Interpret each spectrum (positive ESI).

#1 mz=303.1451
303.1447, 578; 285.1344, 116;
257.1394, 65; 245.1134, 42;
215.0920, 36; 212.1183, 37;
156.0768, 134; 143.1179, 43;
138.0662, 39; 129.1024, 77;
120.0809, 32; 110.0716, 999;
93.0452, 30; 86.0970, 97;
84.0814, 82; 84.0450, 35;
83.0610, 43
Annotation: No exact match. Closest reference: a known compound, O=C(Cc1ccccc1)NC(Cc1cnc[nH]1)C(=O)O ([M+H]+ 274.1186), shifted by +29.0265 (+CH3N). 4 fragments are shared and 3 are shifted. Likely C15H18N4O3, observed as [M+H]+. The link is tentative. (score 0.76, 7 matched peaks). RT = 57 s.
Fragment ions: m/z 303.1447 C15H19N4O3+ precursor; m/z 285.1344 C15H17N4O2+; m/z 257.1394 C14H17N4O+; m/z 156.0768 C6H10N3O2+; m/z 110.0716 C5H8N3+; m/z 93.0452 C5H5N2+; m/z 83.0610 C4H7N2+

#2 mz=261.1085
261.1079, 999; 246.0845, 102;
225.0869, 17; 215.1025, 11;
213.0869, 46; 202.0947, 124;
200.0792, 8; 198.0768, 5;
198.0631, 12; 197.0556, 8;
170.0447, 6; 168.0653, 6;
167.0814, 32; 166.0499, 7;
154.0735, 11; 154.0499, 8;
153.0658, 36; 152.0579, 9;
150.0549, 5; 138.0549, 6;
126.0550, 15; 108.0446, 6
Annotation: Ion C10H17N2O6+, likely [M+H]+ of C10H16N2O6; structure open. Likely class: Carboxylic acids and derivatives. RT = 39 s.
Structure candidates for C10H16N2O6 [M+H]+, most likely first: COC1=C(N)CC(O)(CO)C(O)C1=NCC(=O)O (in silico), p=12%; COC1=C(N)C(O)C(O)(CO)CC1=NCC(=O)O (in silico), p=7%; none of these, p=81%
Fragment ions: m/z 261.1079 C10H17N2O6+ precursor; m/z 246.0845 C9H14N2O6+•; m/z 225.0869 C10H13N2O4+; m/z 215.1025 C9H15N2O4+; m/z 213.0869 C9H13N2O4+; m/z 198.0768 C9H12NO4+; m/z 197.0556 C8H9N2O4+; m/z 170.0447 C7H8NO4+; m/z 168.0653 C8H10NO3+; m/z 167.0814 C8H11N2O2+; m/z 166.0499 C8H8NO3+; m/z 154.0499 C7H8NO3+; m/z 153.0658 C7H9N2O2+; m/z 150.0549 C8H8NO2+; m/z 138.0549 C7H8NO2+; m/z 126.0550 C6H8NO2+; m/z 108.0446 C6H6NO+

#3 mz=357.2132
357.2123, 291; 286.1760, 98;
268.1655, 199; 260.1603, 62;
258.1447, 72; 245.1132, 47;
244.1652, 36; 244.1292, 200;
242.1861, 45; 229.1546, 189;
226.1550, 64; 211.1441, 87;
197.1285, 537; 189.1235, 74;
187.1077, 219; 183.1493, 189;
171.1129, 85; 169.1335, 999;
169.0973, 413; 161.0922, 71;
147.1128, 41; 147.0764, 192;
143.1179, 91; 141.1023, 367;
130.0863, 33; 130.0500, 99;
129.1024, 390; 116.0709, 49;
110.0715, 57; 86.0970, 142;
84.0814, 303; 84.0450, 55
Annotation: Ion C16H29N4O5+, likely [M+H]+ of C16H28N4O5; structure open. RT = 61 s.
Fragment ions: m/z 357.2123 C16H29N4O5+ precursor; m/z 286.1760 C13H24N3O4+; m/z 268.1655 C13H22N3O3+; m/z 260.1603 C11H22N3O4+; m/z 258.1447 C11H20N3O4+; m/z 245.1132 C10H17N2O5+; m/z 244.1292 C10H18N3O4+; m/z 242.1861 C12H24N3O2+; m/z 229.1546 C11H21N2O3+; m/z 226.1550 C11H20N3O2+; m/z 211.1441 C11H19N2O2+; m/z 197.1285 C10H17N2O2+; m/z 189.1235 C8H17N2O3+; m/z 187.1077 C8H15N2O3+; m/z 183.1493 C10H19N2O+; m/z 171.1129 C8H15N2O2+; m/z 169.1335 C9H17N2O+; m/z 169.0973 C8H13N2O2+; m/z 161.0922 C6H13N2O3+; m/z 147.1128 C6H15N2O2+; m/z 147.0764 C5H11N2O3+; m/z 143.1179 C7H15N2O+; m/z 141.1023 C7H13N2O+; m/z 130.0500 C5H8NO3+; m/z 116.0709 C5H10NO2+; m/z 110.0715 C5H8N3+; m/z 86.0970 C5H12N+; m/z 84.0814 C5H10N+; m/z 84.0450 C4H6NO+

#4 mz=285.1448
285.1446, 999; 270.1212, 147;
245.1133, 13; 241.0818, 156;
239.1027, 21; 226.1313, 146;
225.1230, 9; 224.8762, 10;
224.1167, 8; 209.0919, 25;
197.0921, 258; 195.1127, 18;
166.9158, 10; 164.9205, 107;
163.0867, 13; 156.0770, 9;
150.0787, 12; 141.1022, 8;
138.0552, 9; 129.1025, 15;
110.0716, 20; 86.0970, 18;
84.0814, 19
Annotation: Tentative: Palythene (C13H20N2O5, [M+H]+), O(C)C1=C(NC=CC)CC(O)(CO)CC1=NCC(=O)O, or a close isomer. Could also be CCC=NC1=C(OC)C(=NCC(=O)O)CC(O)(CO)C1. Belongs to Organic acids and derivatives / Carboxylic acids and derivatives. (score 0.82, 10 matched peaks). RT = 43 s.
Fragment ions: m/z 285.1446 C13H21N2O5+ precursor; m/z 270.1212 C12H18N2O5+•; m/z 241.0818 C10H13N2O5+; m/z 239.1027 C11H15N2O4+; m/z 226.1313 C11H18N2O3+•; m/z 197.0921 C9H13N2O3+; m/z 195.1127 C10H15N2O2+; m/z 138.0552 C7H8NO2+

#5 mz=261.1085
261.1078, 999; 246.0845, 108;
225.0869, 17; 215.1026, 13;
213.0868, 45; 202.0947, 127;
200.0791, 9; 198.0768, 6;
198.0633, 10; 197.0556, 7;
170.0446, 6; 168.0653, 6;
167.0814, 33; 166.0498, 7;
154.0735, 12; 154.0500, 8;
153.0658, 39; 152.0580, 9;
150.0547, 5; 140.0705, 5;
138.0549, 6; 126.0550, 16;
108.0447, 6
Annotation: Ion C10H17N2O6+, likely [M+H]+ of C10H16N2O6; structure open. Likely class: Carboxylic acids and derivatives. RT = 44 s.
Structure candidates for C10H16N2O6 [M+H]+, most likely first: COC1=C(N)CC(O)(CO)C(O)C1=NCC(=O)O (in silico), p=12%; COC1=C(N)C(O)C(O)(CO)CC1=NCC(=O)O (in silico), p=7%; none of these, p=81%
Fragment ions: m/z 261.1078 C10H17N2O6+ precursor; m/z 246.0845 C9H14N2O6+•; m/z 225.0869 C10H13N2O4+; m/z 215.1026 C9H15N2O4+; m/z 213.0868 C9H13N2O4+; m/z 198.0768 C9H12NO4+; m/z 197.0556 C8H9N2O4+; m/z 170.0446 C7H8NO4+; m/z 168.0653 C8H10NO3+; m/z 167.0814 C8H11N2O2+; m/z 166.0498 C8H8NO3+; m/z 154.0500 C7H8NO3+; m/z 153.0658 C7H9N2O2+; m/z 150.0547 C8H8NO2+; m/z 140.0705 C7H10NO2+; m/z 138.0549 C7H8NO2+; m/z 126.0550 C6H8NO2+; m/z 108.0447 C6H6NO+

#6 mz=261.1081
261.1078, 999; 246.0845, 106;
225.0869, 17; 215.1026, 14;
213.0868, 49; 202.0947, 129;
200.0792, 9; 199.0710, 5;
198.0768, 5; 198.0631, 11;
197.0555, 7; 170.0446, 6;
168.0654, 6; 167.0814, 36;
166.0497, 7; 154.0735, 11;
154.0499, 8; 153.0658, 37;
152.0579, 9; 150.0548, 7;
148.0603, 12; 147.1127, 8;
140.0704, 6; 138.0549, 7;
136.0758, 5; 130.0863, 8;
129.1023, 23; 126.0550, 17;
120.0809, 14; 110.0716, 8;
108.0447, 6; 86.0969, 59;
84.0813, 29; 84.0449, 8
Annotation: Ion C10H17N2O6+, likely [M+H]+ of C10H16N2O6; structure open. Likely class: Carboxylic acids and derivatives. RT = 56 s.
Structure candidates for C10H16N2O6 [M+H]+, most likely first: COC1=C(N)CC(O)(CO)C(O)C1=NCC(=O)O (in silico), p=12%; COC1=C(N)C(O)C(O)(CO)CC1=NCC(=O)O (in silico), p=7%; none of these, p=81%
Fragment ions: m/z 261.1078 C10H17N2O6+ precursor; m/z 246.0845 C9H14N2O6+•; m/z 225.0869 C10H13N2O4+; m/z 215.1026 C9H15N2O4+; m/z 213.0868 C9H13N2O4+; m/z 197.0555 C8H9N2O4+; m/z 170.0446 C7H8NO4+; m/z 168.0654 C8H10NO3+; m/z 167.0814 C8H11N2O2+; m/z 166.0497 C8H8NO3+; m/z 154.0499 C7H8NO3+; m/z 153.0658 C7H9N2O2+; m/z 150.0548 C8H8NO2+; m/z 148.0603 C5H10NO4+; m/z 147.1127 C6H15N2O2+; m/z 140.0704 C7H10NO2+; m/z 138.0549 C7H8NO2+; m/z 130.0863 C6H12NO2+; m/z 126.0550 C6H8NO2+; m/z 108.0447 C6H6NO+; m/z 86.0969 C5H12N+; m/z 84.0813 C5H10N+; m/z 84.0449 C4H6NO+

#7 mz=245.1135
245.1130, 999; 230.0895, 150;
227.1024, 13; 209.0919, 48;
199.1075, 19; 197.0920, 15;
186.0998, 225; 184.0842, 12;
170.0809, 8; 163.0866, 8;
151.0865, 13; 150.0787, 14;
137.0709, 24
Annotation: Ion formula C10H17N2O5+; adduct and structure open. Likely class: Carboxylic acids and derivatives. RT = 46 s.
Fragment ions: m/z 245.1130 C10H17N2O5+ precursor; m/z 230.0895 C9H14N2O5+•; m/z 227.1024 C10H15N2O4+; m/z 209.0919 C10H13N2O3+; m/z 199.1075 C9H15N2O3+; m/z 197.0920 C9H13N2O3+; m/z 151.0865 C8H11N2O+; m/z 137.0709 C7H9N2O+

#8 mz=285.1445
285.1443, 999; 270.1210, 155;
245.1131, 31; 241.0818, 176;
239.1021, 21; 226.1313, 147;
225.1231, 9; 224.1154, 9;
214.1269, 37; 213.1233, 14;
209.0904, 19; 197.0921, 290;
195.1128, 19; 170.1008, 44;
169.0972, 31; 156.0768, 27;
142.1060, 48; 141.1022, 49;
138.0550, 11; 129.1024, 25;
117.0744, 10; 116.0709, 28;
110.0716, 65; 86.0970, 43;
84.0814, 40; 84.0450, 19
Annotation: Level 3: C13H20N2O5 | [M+H]+ | Palythene or isomer | CC=CNC1=C(OC)C(=NCC(=O)O)CC(O)(CO)C1 Ambiguous: CCC=NC1=C(OC)C(=NCC(=O)O)CC(O)(CO)C1 fits too. (Carboxylic acids and derivatives). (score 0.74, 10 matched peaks). RT = 55 s.
Fragment ions: m/z 285.1443 C13H21N2O5+ precursor; m/z 270.1210 C12H18N2O5+•; m/z 241.0818 C10H13N2O5+; m/z 239.1021 C11H15N2O4+; m/z 226.1313 C11H18N2O3+•; m/z 197.0921 C9H13N2O3+; m/z 195.1128 C10H15N2O2+; m/z 138.0550 C7H8NO2+

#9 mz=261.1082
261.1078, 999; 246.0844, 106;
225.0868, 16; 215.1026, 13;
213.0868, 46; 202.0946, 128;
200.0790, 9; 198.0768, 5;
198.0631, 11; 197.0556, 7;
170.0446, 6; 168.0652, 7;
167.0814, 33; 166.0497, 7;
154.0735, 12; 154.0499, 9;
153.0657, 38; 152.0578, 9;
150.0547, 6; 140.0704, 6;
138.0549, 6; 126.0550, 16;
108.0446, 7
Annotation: Ion C10H17N2O6+, likely [M+H]+ of C10H16N2O6; structure open. Likely class: Carboxylic acids and derivatives. RT = 50 s.
Structure candidates for C10H16N2O6 [M+H]+, most likely first: COC1=C(N)CC(O)(CO)C(O)C1=NCC(=O)O (in silico), p=12%; COC1=C(N)C(O)C(O)(CO)CC1=NCC(=O)O (in silico), p=7%; none of these, p=81%
Fragment ions: m/z 261.1078 C10H17N2O6+ precursor; m/z 246.0844 C9H14N2O6+•; m/z 225.0868 C10H13N2O4+; m/z 215.1026 C9H15N2O4+; m/z 213.0868 C9H13N2O4+; m/z 197.0556 C8H9N2O4+; m/z 170.0446 C7H8NO4+; m/z 168.0652 C8H10NO3+; m/z 167.0814 C8H11N2O2+; m/z 166.0497 C8H8NO3+; m/z 154.0499 C7H8NO3+; m/z 153.0657 C7H9N2O2+; m/z 150.0547 C8H8NO2+; m/z 140.0704 C7H10NO2+; m/z 138.0549 C7H8NO2+; m/z 126.0550 C6H8NO2+; m/z 108.0446 C6H6NO+

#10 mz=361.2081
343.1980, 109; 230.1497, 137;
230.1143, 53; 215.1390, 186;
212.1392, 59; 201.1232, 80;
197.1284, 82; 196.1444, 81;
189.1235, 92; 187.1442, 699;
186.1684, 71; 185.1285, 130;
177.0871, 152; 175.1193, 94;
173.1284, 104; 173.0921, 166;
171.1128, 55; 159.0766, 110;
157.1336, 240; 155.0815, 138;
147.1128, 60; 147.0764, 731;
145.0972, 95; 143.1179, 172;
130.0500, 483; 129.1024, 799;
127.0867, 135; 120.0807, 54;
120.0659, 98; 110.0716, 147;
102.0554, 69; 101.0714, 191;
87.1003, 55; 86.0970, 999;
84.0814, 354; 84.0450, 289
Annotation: Ion C15H29N4O6+, likely [M+H]+ of C15H28N4O6; structure open. RT = 63 s.
Fragment ions: m/z 343.1980 C15H27N4O5+; m/z 230.1497 C10H20N3O3+; m/z 230.1143 C9H16N3O4+; m/z 215.1390 C10H19N2O3+; m/z 212.1392 C10H18N3O2+; m/z 201.1232 C9H17N2O3+; m/z 197.1284 C10H17N2O2+; m/z 196.1444 C10H18N3O+; m/z 189.1235 C8H17N2O3+; m/z 187.1442 C9H19N2O2+; m/z 185.1285 C9H17N2O2+; m/z 177.0871 C6H13N2O4+; m/z 175.1193 C6H15N4O2+; m/z 173.1284 C8H17N2O2+; m/z 173.0921 C7H13N2O3+; m/z 171.1128 C8H15N2O2+; m/z 159.0766 C6H11N2O3+; m/z 157.1336 C8H17N2O+; m/z 155.0815 C7H11N2O2+; m/z 147.1128 C6H15N2O2+; m/z 147.0764 C5H11N2O3+; m/z 145.0972 C6H13N2O2+; m/z 143.1179 C7H15N2O+; m/z 130.0500 C5H8NO3+; m/z 127.0867 C6H11N2O+; m/z 110.0716 C5H8N3+; m/z 102.0554 C4H8NO2+; m/z 101.0714 C4H9N2O+; m/z 86.0970 C5H12N+; m/z 84.0814 C5H10N+; m/z 84.0450 C4H6NO+

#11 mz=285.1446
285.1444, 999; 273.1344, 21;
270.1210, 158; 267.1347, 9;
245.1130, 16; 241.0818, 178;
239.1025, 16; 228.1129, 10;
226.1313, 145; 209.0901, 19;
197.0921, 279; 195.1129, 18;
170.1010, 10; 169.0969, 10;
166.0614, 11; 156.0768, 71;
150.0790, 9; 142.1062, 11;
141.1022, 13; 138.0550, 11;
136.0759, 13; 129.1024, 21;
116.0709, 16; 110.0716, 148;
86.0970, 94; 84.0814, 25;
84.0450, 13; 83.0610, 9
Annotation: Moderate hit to Palythene, CC=CNC1=C(OC)C(=NCC(=O)O)CC(O)(CO)C1; C13H20N2O5 as [M+H]+. The formula is firmer than the structure. The isomer CCC=NC1=C(OC)C(=NCC(=O)O)CC(O)(CO)C1 fits about as well. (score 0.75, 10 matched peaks). RT = 61 s.
Fragment ions: m/z 285.1444 C13H21N2O5+ precursor; m/z 270.1210 C12H18N2O5+•; m/z 267.1347 C13H19N2O4+; m/z 241.0818 C10H13N2O5+; m/z 239.1025 C11H15N2O4+; m/z 226.1313 C11H18N2O3+•; m/z 197.0921 C9H13N2O3+; m/z 195.1129 C10H15N2O2+; m/z 138.0550 C7H8NO2+

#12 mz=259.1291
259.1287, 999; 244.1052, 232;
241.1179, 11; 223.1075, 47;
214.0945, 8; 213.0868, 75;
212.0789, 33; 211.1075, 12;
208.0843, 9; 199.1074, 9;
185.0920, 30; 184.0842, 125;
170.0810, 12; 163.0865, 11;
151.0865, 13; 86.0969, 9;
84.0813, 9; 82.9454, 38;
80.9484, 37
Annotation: Ion C11H19N2O5+, likely [M+H]+ of C11H18N2O5; structure open. RT = 47 s.
Structure candidates for C11H18N2O5 [M+H]+, most likely first: aplysiapalythine C, CN=C1CC(O)(CO)CC(NCC(=O)O)=C1OC, p=29%; COC1=C(NC=C(O)CO)CC(O)(CO)CC1=N (in silico), p=6%; none of these, p=65%
Fragment ions: m/z 259.1287 C11H19N2O5+ precursor; m/z 244.1052 C10H16N2O5+•; m/z 241.1179 C11H17N2O4+; m/z 223.1075 C11H15N2O3+; m/z 213.0868 C9H13N2O4+; m/z 212.0789 C9H12N2O4+•; m/z 211.1075 C10H15N2O3+; m/z 185.0920 C8H13N2O3+; m/z 184.0842 C8H12N2O3+•; m/z 170.0810 C8H12NO3+; m/z 163.0865 C9H11N2O+; m/z 151.0865 C8H11N2O+; m/z 84.0813 C5H10N+

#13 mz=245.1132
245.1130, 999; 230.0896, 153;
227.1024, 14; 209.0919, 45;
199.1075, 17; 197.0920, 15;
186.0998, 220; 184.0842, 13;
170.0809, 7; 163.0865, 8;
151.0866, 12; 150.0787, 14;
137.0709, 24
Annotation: Ion formula C10H17N2O5+; adduct and structure open. Likely class: Carboxylic acids and derivatives. RT = 51 s.
Fragment ions: m/z 245.1130 C10H17N2O5+ precursor; m/z 230.0896 C9H14N2O5+•; m/z 227.1024 C10H15N2O4+; m/z 209.0919 C10H13N2O3+; m/z 199.1075 C9H15N2O3+; m/z 197.0920 C9H13N2O3+; m/z 151.0866 C8H11N2O+; m/z 137.0709 C7H9N2O+

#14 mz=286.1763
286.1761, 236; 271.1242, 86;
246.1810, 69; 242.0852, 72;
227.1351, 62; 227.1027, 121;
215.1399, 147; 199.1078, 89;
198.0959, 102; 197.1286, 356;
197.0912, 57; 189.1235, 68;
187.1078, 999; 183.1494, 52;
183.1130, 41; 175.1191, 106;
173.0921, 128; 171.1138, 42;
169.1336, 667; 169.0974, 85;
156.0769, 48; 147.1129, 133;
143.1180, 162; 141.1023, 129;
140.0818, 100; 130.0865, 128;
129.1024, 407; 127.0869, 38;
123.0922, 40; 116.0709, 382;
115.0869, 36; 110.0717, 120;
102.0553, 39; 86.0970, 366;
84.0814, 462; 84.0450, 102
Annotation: Ion C13H24N3O4+, likely [M+H]+ of C13H23N3O4; structure open. RT = 53 s.
Fragment ions: m/z 286.1761 C13H24N3O4+ precursor; m/z 227.1027 C10H15N2O4+; m/z 215.1399 C10H19N2O3+; m/z 199.1078 C9H15N2O3+; m/z 197.1286 C10H17N2O2+; m/z 189.1235 C8H17N2O3+; m/z 187.1078 C8H15N2O3+; m/z 183.1494 C10H19N2O+; m/z 183.1130 C9H15N2O2+; m/z 173.0921 C7H13N2O3+; m/z 171.1138 C8H15N2O2+; m/z 169.1336 C9H17N2O+; m/z 169.0974 C8H13N2O2+; m/z 156.0769 C6H10N3O2+; m/z 147.1129 C6H15N2O2+; m/z 143.1180 C7H15N2O+; m/z 141.1023 C7H13N2O+; m/z 140.0818 C6H10N3O+; m/z 130.0865 C6H12NO2+; m/z 123.0922 C7H11N2+; m/z 116.0709 C5H10NO2+; m/z 110.0717 C5H8N3+; m/z 86.0970 C5H12N+; m/z 84.0814 C5H10N+; m/z 84.0450 C4H6NO+

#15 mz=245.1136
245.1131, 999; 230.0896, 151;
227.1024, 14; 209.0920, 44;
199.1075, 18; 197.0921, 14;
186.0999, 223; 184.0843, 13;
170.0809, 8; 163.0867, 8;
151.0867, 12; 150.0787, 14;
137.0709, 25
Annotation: Ion formula C10H17N2O5+; adduct and structure open. Likely class: Carboxylic acids and derivatives. RT = 40 s.
Fragment ions: m/z 245.1131 C10H17N2O5+ precursor; m/z 230.0896 C9H14N2O5+•; m/z 227.1024 C10H15N2O4+; m/z 209.0920 C10H13N2O3+; m/z 199.1075 C9H15N2O3+; m/z 197.0921 C9H13N2O3+; m/z 151.0867 C8H11N2O+; m/z 137.0709 C7H9N2O+

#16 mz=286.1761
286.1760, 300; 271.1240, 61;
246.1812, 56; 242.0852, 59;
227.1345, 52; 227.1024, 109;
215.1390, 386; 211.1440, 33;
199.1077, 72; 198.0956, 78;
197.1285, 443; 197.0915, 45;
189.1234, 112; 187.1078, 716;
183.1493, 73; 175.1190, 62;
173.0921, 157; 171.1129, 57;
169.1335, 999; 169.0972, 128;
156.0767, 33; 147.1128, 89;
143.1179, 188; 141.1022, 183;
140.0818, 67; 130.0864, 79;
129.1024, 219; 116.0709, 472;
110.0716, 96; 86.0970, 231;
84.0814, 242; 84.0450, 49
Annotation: Ion C13H24N3O4+, likely [M+H]+ of C13H23N3O4; structure open. RT = 61 s.
Fragment ions: m/z 286.1760 C13H24N3O4+ precursor; m/z 227.1024 C10H15N2O4+; m/z 215.1390 C10H19N2O3+; m/z 199.1077 C9H15N2O3+; m/z 197.1285 C10H17N2O2+; m/z 197.0915 C9H13N2O3+; m/z 189.1234 C8H17N2O3+; m/z 187.1078 C8H15N2O3+; m/z 183.1493 C10H19N2O+; m/z 173.0921 C7H13N2O3+; m/z 171.1129 C8H15N2O2+; m/z 169.1335 C9H17N2O+; m/z 169.0972 C8H13N2O2+; m/z 147.1128 C6H15N2O2+; m/z 143.1179 C7H15N2O+; m/z 141.1022 C7H13N2O+; m/z 140.0818 C6H10N3O+; m/z 130.0864 C6H12NO2+; m/z 116.0709 C5H10NO2+; m/z 110.0716 C5H8N3+; m/z 86.0970 C5H12N+; m/z 84.0814 C5H10N+; m/z 84.0450 C4H6NO+

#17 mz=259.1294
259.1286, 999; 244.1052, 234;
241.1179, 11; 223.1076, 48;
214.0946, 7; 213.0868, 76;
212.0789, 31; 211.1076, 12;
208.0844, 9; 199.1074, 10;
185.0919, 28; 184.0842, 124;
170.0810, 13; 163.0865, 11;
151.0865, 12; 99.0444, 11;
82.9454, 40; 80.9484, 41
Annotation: Ion C11H19N2O5+, likely [M+H]+ of C11H18N2O5; structure open. RT = 41 s.
Structure candidates for C11H18N2O5 [M+H]+, most likely first: aplysiapalythine C, CN=C1CC(O)(CO)CC(NCC(=O)O)=C1OC, p=29%; COC1=C(NC=C(O)CO)CC(O)(CO)CC1=N (in silico), p=6%; none of these, p=65%
Fragment ions: m/z 259.1286 C11H19N2O5+ precursor; m/z 244.1052 C10H16N2O5+•; m/z 241.1179 C11H17N2O4+; m/z 223.1076 C11H15N2O3+; m/z 213.0868 C9H13N2O4+; m/z 212.0789 C9H12N2O4+•; m/z 211.1076 C10H15N2O3+; m/z 199.1074 C9H15N2O3+; m/z 185.0919 C8H13N2O3+; m/z 184.0842 C8H12N2O3+•; m/z 170.0810 C8H12NO3+; m/z 163.0865 C9H11N2O+; m/z 151.0865 C8H11N2O+; m/z 99.0444 C5H7O2+

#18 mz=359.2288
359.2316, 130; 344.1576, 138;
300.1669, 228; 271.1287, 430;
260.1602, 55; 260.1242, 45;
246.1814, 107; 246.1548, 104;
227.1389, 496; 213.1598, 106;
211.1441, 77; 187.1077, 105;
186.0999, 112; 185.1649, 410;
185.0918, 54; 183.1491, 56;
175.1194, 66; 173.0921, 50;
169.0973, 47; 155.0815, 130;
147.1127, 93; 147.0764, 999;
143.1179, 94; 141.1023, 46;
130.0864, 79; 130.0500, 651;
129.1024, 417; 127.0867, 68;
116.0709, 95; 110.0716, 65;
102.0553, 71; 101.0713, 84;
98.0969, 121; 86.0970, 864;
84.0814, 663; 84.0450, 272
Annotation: Ion C16H31N4O5+, likely [M+H]+ of C16H30N4O5; structure open. RT = 59 s.
Fragment ions: m/z 359.2316 C16H31N4O5+ precursor; m/z 271.1287 C12H19N2O5+; m/z 260.1602 C11H22N3O4+; m/z 260.1242 C10H18N3O5+; m/z 246.1814 C11H24N3O3+; m/z 227.1389 C11H19N2O3+; m/z 213.1598 C11H21N2O2+; m/z 211.1441 C11H19N2O2+; m/z 187.1077 C8H15N2O3+; m/z 185.1649 C10H21N2O+; m/z 185.0918 C8H13N2O3+; m/z 183.1491 C10H19N2O+; m/z 175.1194 C6H15N4O2+; m/z 173.0921 C7H13N2O3+; m/z 169.0973 C8H13N2O2+; m/z 155.0815 C7H11N2O2+; m/z 147.1127 C6H15N2O2+; m/z 147.0764 C5H11N2O3+; m/z 143.1179 C7H15N2O+; m/z 141.1023 C7H13N2O+; m/z 130.0864 C6H12NO2+; m/z 130.0500 C5H8NO3+; m/z 127.0867 C6H11N2O+; m/z 116.0709 C5H10NO2+; m/z 110.0716 C5H8N3+; m/z 102.0553 C4H8NO2+; m/z 101.0713 C4H9N2O+; m/z 98.0969 C6H12N+; m/z 86.0970 C5H12N+; m/z 84.0814 C5H10N+; m/z 84.0450 C4H6NO+

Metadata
Species named by the depositors: Lingulodinium
MS platform: Q Exactive
Sample metadata: material: seawater dissolved organic matter (PPL extracted); setting: coastal pier, red tide bloom; method: positive mode
Title: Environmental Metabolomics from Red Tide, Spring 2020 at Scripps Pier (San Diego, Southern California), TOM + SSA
